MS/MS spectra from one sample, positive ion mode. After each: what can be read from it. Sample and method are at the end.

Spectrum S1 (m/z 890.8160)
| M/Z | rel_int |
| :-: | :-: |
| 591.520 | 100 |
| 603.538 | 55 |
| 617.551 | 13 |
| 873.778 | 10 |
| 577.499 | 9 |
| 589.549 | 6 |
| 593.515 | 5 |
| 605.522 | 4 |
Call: Ion formula C56H108NO6+; adduct and structure open. Observed at 1702 s.
Assigned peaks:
  591.520 = C37H69NO4+•
  593.515 = C37H69O5+
  617.551 = C40H73O4+

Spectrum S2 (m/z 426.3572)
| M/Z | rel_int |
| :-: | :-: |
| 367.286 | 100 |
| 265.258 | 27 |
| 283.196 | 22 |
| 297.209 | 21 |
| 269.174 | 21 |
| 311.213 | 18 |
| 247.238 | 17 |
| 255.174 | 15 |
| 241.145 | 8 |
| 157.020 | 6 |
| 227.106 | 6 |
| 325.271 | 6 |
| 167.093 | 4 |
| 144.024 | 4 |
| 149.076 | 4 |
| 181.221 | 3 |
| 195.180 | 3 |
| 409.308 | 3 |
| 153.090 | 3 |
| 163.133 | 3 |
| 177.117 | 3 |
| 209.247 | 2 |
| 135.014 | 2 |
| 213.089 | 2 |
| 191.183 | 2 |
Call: Ion formula C25H48NO4+; adduct and structure open. Observed at 446 s.
Assigned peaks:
  269.174 = C15H25O4+
  367.286 = C22H39O4+

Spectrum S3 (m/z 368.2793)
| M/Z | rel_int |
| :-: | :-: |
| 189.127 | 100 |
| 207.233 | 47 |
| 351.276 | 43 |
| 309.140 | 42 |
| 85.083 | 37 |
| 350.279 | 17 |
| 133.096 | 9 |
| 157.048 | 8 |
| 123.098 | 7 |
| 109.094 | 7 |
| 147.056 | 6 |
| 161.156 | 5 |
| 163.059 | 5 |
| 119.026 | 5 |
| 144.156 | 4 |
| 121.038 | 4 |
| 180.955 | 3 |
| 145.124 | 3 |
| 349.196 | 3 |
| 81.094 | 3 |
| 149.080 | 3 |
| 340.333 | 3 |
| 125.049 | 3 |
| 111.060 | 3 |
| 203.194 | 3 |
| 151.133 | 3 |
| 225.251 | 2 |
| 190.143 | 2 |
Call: Ion formula C21H38NO4+; adduct and structure open. Observed at 258 s.
Assigned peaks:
  189.127 = C13H17O+
  351.276 = C21H37NO3+•

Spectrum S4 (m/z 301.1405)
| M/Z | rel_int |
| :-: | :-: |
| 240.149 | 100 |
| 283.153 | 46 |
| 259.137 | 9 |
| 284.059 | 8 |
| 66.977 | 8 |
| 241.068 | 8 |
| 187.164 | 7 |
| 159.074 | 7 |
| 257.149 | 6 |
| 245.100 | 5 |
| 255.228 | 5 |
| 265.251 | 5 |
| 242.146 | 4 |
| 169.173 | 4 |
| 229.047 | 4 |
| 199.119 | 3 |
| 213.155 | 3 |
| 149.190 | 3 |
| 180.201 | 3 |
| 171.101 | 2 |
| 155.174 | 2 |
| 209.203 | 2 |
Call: Ion formula C16H22NaO4+; adduct and structure open. Likely class: Benzene and substituted derivatives. This ion alone may not settle the call. Observed at 975 s.
Assigned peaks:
  240.149 = C15H21NaO+•

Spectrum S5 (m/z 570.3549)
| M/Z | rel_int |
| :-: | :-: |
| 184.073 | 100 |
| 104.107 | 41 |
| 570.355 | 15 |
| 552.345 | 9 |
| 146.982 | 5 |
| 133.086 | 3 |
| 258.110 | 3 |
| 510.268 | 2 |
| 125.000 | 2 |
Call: [M+H]+ of LPC 22:5, C30H52NO7P. Observed at 418 s.
Assigned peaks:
  104.107 = C5H14NO+
  184.073 = C5H15NO4P+
  552.345 = C30H51NO6P+
  570.355 = C30H53NO7P+ (precursor)

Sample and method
Organism: Homo sapiens
MS platform: LTQ Velos ETD
Material: blood plasma
Clinical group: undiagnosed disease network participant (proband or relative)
Method: LC-MS/MS lipidomics positive mode
Data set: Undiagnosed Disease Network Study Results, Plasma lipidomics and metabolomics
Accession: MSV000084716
